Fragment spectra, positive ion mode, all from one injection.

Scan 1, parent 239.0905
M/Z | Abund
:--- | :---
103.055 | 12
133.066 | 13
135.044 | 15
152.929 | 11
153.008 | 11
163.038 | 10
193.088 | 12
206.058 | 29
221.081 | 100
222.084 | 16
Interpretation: Likely formula C12H14O5 ([M+H]+, ion C12H15O5+). (p = 0.90). Retention 10.4 min.
Possible structures for C12H14O5 [M+H]+ (probability): COc1cc2c(c(O)c1OC)C(=O)OC(C)C2: 0.05 | COc1cc2c(c(OC)c1O)C(=O)OC(C)C2 (in silico): 0.05 | none of these: 0.90
Fragment ions: 221.081: C12H13O4+ (H2O lost) | 206.058: C11H10O4+• | 135.044: C8H7O2+ | 103.055: C8H7+

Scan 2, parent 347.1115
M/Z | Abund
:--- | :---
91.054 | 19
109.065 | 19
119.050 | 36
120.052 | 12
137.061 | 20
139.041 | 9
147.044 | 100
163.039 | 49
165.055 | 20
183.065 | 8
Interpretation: Ion formula C18H19O7+; adduct and structure open. Likely class: Cinnamic acids and derivatives. (p = 0.99). Retention 10.5 min.
Fragment ions: 183.065: C9H11O4+ | 165.055: C9H9O3+ | 163.039: C9H7O3+ | 147.044: C9H7O2+ | 109.065: C7H9O+ | 91.054: C7H7+

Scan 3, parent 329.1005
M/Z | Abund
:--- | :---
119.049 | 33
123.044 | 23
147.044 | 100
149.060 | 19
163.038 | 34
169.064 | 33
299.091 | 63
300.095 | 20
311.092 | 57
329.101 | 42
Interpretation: Ion formula C18H17O6+; adduct and structure open. (p = 0.96). Retention 10.6 min.
Fragment ions: 329.101: precursor | 311.092: C18H15O5+ (H2O lost) | 299.091: C17H15O5+ (CH2O lost) | 169.064: C12H9O+ | 163.038: C9H7O3+ | 149.060: C9H9O2+ | 147.044: C9H7O2+ | 123.044: C7H7O2+ | 119.049: C8H7O+

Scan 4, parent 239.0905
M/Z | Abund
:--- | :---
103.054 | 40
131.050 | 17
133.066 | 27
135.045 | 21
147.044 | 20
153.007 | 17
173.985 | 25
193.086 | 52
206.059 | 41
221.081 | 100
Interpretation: Ion formula C12H15O5+; adduct and structure open. (p = 1.00). Retention 10.7 min.
Fragment ions: 221.081: C12H13O4+ (H2O lost) | 193.086: C11H13O3+ (CH2O2 lost) | 147.044: C9H7O2+ (C3H8O3 lost) | 135.045: C8H7O2+ | 133.066: C9H9O+ | 131.050: C9H7O+ | 103.054: C8H7+

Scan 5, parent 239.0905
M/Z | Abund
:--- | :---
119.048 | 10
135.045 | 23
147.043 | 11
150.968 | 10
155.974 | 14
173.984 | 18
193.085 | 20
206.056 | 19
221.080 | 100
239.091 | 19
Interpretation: Ion formula C12H15O5+; adduct and structure open. (p = 1.00). Retention 10.8 min.
Fragment ions: 239.091: precursor | 221.080: C12H13O4+ (H2O lost) | 206.056: C11H10O4+• | 135.045: C8H7O2+

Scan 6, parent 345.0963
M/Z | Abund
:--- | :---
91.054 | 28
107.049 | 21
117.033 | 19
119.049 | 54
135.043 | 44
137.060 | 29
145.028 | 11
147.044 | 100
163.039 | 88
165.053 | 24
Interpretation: Ion formula C18H17O7+; adduct and structure open. Likely class: Cinnamic acids and derivatives. (p = 0.99). Retention 10.9 min.
Fragment ions: 163.039: C9H7O3+ | 147.044: C9H7O2+ | 145.028: C9H5O2+ | 137.060: C8H9O2+ | 135.043: C8H7O2+ | 119.049: C8H7O+ | 117.033: C8H5O+ | 107.049: C7H7O+ | 91.054: C7H7+

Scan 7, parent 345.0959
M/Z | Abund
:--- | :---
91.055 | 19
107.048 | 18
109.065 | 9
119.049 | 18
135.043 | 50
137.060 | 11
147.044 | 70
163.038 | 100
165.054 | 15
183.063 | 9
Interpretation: Ion formula C18H17O7+; adduct and structure open. Likely class: Cinnamic acids and derivatives. (p = 0.99). Retention 10.9 min.
Fragment ions: 165.054: C9H9O3+ | 163.038: C9H7O3+ | 147.044: C9H7O2+ | 137.060: C8H9O2+ | 135.043: C8H7O2+ | 119.049: C8H7O+ | 109.065: C7H9O+ | 91.055: C7H7+

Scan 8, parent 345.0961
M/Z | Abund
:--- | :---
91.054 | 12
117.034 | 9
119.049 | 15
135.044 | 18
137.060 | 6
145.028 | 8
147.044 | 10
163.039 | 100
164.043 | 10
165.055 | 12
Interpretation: Ion formula C18H17O7+; adduct and structure open. Likely class: Cinnamic acids and derivatives. (p = 0.99). Retention 11.0 min.
Fragment ions: 165.055: C9H9O3+ | 163.039: C9H7O3+ | 147.044: C9H7O2+ | 145.028: C9H5O2+ | 137.060: C8H9O2+ | 135.044: C8H7O2+ | 119.049: C8H7O+ | 117.034: C8H5O+ | 91.054: C7H7+

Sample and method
Sample origin: Stereospermum acuminatissimum
Study design: Dereplication of iridoid-type compounds in an extract of Stereospermum acuminatissimum using GNPS molecular networking.
Data set: extraction of irridoids from stereospermum genus.
Tags: iridoids
